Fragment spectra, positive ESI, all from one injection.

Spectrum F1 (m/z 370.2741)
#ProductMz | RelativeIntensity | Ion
130.065 | 0.06 | C9H8N+
158.060 | 1.00 | C10H8NO+
159.068 | 0.28 | C10H9NO+•
217.851 | 0.02 | 
370.274 | 0.12 | C24H36NO2+ precursor
Call: Best formula C24H35NO2 as [M+H]+; not identified further. Eluted at 5.3 min.

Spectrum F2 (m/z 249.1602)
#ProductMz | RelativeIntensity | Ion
51.969 | 0.03 | 
64.940 | 0.03 | 
136.076 | 0.10 | C8H10NO+
143.081 | 0.03 | C6H11N2O2+
203.154 | 0.04 | C13H19N2+
221.165 | 0.13 | C13H21N2O+
231.150 | 0.03 | C14H19N2O+
249.160 | 1.00 | C14H21N2O2+ precursor
Call: Ion formula C14H21N2O2+; adduct and structure open. Confidence 0.97. Eluted at 3.1 min.

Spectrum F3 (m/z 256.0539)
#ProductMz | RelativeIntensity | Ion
68.050 | 0.13 | 
92.050 | 0.23 | C6H6N+
93.058 | 0.23 | 
99.056 | 0.25 | 
108.045 | 0.64 | C6H6NO+
147.079 | 0.17 | 
158.007 | 1.00 | 
160.087 | 0.16 | 
188.082 | 0.13 | 
256.055 | 0.24 | C13H10N3OS+ precursor
Call: C13H10N3OS+ fits the precursor and fragments; [M+H]+ of C13H9N3OS. Structure not assigned. Eluted at 2.1 min.

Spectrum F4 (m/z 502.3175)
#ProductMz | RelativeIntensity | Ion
57.071 | 0.08 | 
85.065 | 0.15 | C5H9O+
91.055 | 0.13 | C7H7+
105.070 | 0.12 | C8H9+
111.081 | 0.14 | 
133.101 | 1.00 | C10H13+
149.096 | 0.28 | C10H13O+
153.092 | 0.09 | C9H13O2+
171.101 | 0.17 | C9H15O3+
189.112 | 0.08 | C9H17O4+
Call: C29H40O6, [M+NH4]+: CCCc1ccc(C2OC(C(O)CO)C3OC(c4ccc(CCC)cc4)OC(CCC)C3O2)cc1 or an isomer (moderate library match). (Benzene and substituted derivatives). Eluted at 5.3 min.

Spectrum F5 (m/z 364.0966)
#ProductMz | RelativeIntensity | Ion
111.044 | 0.65 | C6H7O2+
156.081 | 0.27 | C11H10N+
189.078 | 0.19 | C11H11NO2+•
217.074 | 0.74 | C12H11NO3+•
218.082 | 0.18 | C12H12NO3+
234.077 | 0.16 | C12H12NO4+
255.113 | 0.69 | C15H15N2O2+
266.050 | 0.29 | 
284.059 | 0.38 | C12H14NO5S+
346.085 | 1.00 | C16H16N3O4S+
Call: Likely formula C16H17N3O5S ([M+H]+, ion C16H18N3O5S+). Confidence 0.94. Eluted at 3.3 min.

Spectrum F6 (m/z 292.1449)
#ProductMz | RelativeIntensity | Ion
74.097 | 0.73 | 
130.065 | 0.27 | C9H8N+
143.073 | 0.13 | C10H9N+•
144.081 | 0.09 | C10H10N+
145.076 | 1.00 | C9H9N2+
158.060 | 0.07 | C10H8NO+
159.092 | 0.06 | C10H11N2+
274.134 | 0.25 | C18H16N3+
275.118 | 0.17 | C18H15N2O+
292.145 | 0.29 | C18H18N3O+ precursor
Call: Ion formula C18H18N3O+; adduct and structure open. Confidence 0.93. Eluted at 1.4 min.

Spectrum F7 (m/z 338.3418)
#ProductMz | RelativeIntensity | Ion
57.071 | 0.24 | C4H9+
69.070 | 0.10 | C5H9+
71.086 | 0.16 | C5H11+
72.045 | 0.08 | C3H6NO+
81.070 | 0.06 | C6H9+
83.086 | 0.10 | C6H11+
85.102 | 0.08 | C6H13+
97.101 | 0.07 | C7H13+
114.092 | 0.35 | C6H12NO+
338.341 | 1.00 | C22H44NO+ precursor
Call: Ion formula C22H44NO+; adduct and structure open. Class: Carboximidic acids and derivatives. Confidence 1.00. Eluted at 6.1 min.

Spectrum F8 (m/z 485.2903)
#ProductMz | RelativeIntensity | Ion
74.097 | 0.05 | 
85.065 | 0.02 | 
91.055 | 0.17 | C7H7+
105.070 | 0.56 | C8H9+
133.101 | 1.00 | C10H13+
147.081 | 0.06 | C10H11O+
Call: Ion formula C29H41O6+; adduct and structure open. Class: Benzene and substituted derivatives. Confidence 1.00. Eluted at 5.3 min.

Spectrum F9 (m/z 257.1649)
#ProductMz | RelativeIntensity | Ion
80.948 | 0.05 | 
82.945 | 0.02 | 
200.095 | 0.04 | 
201.102 | 0.86 | C12H13N2O+
257.165 | 1.00 | C16H21N2O+ precursor
Call: Likely formula C16H20N2O ([M+H]+, ion C16H21N2O+). Confidence 0.85. Eluted at 4.8 min.

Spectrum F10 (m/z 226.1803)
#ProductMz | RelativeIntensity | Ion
67.055 | 0.43 | 
81.070 | 1.00 | C6H9+
83.086 | 0.28 | C6H11+
93.070 | 0.42 | C7H9+
95.086 | 0.83 | C7H11+
107.086 | 0.57 | C8H11+
121.101 | 0.28 | C9H13+
131.086 | 0.36 | C10H11+
173.133 | 0.58 | C13H17+
226.180 | 0.27 | C13H24NO2+ precursor
Call: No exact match. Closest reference: Brassylic acid, O=C(O)CCCCCCCCCCCC(=O)O ([M+H-H2O]+ 227.1642), shifted by -0.9840 (+HN -O). 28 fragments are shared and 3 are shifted. That gives C13H24NO2+. Likely change: O replaced by NH (such as acid to amide). The formula is firmer than the structure. Eluted at 5.6 min.

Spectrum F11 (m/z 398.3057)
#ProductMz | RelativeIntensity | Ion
130.065 | 0.09 | C9H8N+
158.060 | 1.00 | C10H8NO+
159.068 | 0.32 | C10H9NO+•
220.243 | 0.04 | 
398.306 | 0.15 | C26H40NO2+ precursor
Call: Best ion formula, uncertain: C26H40NO2+. Confidence 0.60. Eluted at 6.0 min.
Structure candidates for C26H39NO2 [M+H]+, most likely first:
- CCCCCCCCCCCCCCCC(=O)OCc1ccc2cccnc2c1 (in silico) 0.05
- quinolin-4-ylmethyl hexadecanoate, CCCCCCCCCCCCCCCC(=O)OCc1ccnc2ccccc12 0.05
- none of these 0.90

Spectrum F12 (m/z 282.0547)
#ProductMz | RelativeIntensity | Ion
93.034 | 0.22 | C6H5O+
99.056 | 0.24 | C4H7N2O+
120.045 | 0.34 | C7H6NO+
122.060 | 0.32 | C7H8NO+
136.039 | 0.28 | C7H6NO2+
148.050 | 0.46 | C7H6N3O+
174.066 | 0.28 | C9H8N3O+
184.006 | 1.00 | C7H6NO3S+
188.081 | 0.20 | C10H10N3O+
282.052 | 0.82 | C11H12N3O4S+ precursor
Call: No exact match. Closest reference: Acetyl-sulfamethoxazole, CC(=O)Nc1ccc(S(=O)(=O)Nc2cc(C)on2)cc1 ([M+H]+ 296.0700), shifted by -14.0157 (-CH2). (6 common, 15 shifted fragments) Ion C11H12N3O4S+, neutral C11H11N3O4S. Treat the relationship as a lead only. Eluted at 2.3 min.

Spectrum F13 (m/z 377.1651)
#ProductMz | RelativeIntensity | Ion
74.097 | 0.02 | 
232.113 | 0.05 | C17H14N+
243.103 | 0.03 | 
244.112 | 1.00 | C18H14N+
245.120 | 0.16 | C18H15N+•
256.113 | 0.04 | 
349.171 | 0.14 | C25H21N2+
377.164 | 0.86 | C26H21N2O+ precursor
Call: Best formula C26H20N2O as [M+H]+; not identified further. Eluted at 3.7 min.

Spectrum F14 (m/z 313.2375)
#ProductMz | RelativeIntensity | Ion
67.055 | 0.33 | C5H7+
71.086 | 0.62 | C5H11+
81.070 | 0.30 | C6H9+
97.102 | 0.23 | C7H13+
99.081 | 0.66 | C6H11O+
141.127 | 1.00 | C9H17O+
163.112 | 0.23 | C11H15O+
169.123 | 0.26 | C10H17O2+
277.216 | 0.46 | C18H29O2+
295.227 | 0.45 | C18H31O3+
Call: Ion formula C18H33O4+; adduct and structure open. Confidence 1.00. Eluted at 3.9 min.

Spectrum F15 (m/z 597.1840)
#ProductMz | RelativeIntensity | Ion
297.071 | 0.02 | 
325.067 | 0.03 | 
342.081 | 0.02 | 
343.077 | 1.00 | 
353.061 | 0.16 | 
371.072 | 0.06 | 
569.188 | 0.12 | C22H32F3N4O8S+
Call: C23H32F3N4O9S+ fits the precursor and fragments; [M+H]+ of C23H31F3N4O9S. Structure not assigned. Eluted at 1.9 min.

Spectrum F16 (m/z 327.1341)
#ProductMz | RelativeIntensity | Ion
89.060 | 0.05 | 
107.050 | 0.37 | C7H7O+
114.043 | 0.06 | 
119.050 | 0.04 | 
136.076 | 1.00 | C8H10NO+
221.092 | 0.12 | C11H13N2O3+
254.118 | 0.06 | C16H16NO2+
299.071 | 0.03 | 
299.139 | 0.08 | C17H19N2O3+
327.134 | 0.07 | C18H19N2O4+ precursor
Call: Likely formula C18H18N2O4 ([M+H]+, ion C18H19N2O4+). Class: Carboxylic acids and derivatives. Confidence 1.00. Eluted at 1.2 min.
Structure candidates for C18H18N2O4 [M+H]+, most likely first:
- O=C1NC(Cc2ccc(O)cc2)C(=O)NC1Cc1ccc(O)cc1 0.46
- none of these 0.54

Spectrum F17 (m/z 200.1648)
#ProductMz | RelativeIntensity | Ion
67.055 | 0.40 | C5H7+
69.071 | 0.24 | C5H9+
71.050 | 0.16 | C4H7O+
81.070 | 1.00 | C6H9+
85.065 | 0.36 | C5H9O+
95.086 | 0.96 | C7H11+
123.117 | 0.11 | C9H15+
147.117 | 0.28 | C11H15+
165.127 | 0.21 | C11H17O+
183.138 | 0.12 | C11H19O2+
Call: Ion formula C11H22NO2+; adduct and structure open. Confidence 0.96. Eluted at 5.5 min.

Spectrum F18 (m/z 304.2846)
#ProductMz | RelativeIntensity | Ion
56.050 | 0.13 | C3H6N+
57.071 | 0.09 | C4H9+
58.066 | 0.10 | C3H8N+
71.086 | 0.06 | C5H11+
74.061 | 0.17 | C3H8NO+
88.076 | 0.21 | C4H10NO+
118.086 | 0.08 | C5H12NO2+
122.081 | 0.13 | C4H12NO3+
256.264 | 0.68 | C16H34NO+
304.285 | 1.00 | C17H38NO3+ precursor
Call: Ion formula C17H38NO3+; adduct and structure open. Class: Organonitrogen compounds. Confidence 0.98. Eluted at 4.5 min.

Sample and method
Organism or sample type: Bacillus subtilis
Treatment: sulfamethoxazole
Dataset: ChemProp2-Xenobiotic Metabolism
Tags: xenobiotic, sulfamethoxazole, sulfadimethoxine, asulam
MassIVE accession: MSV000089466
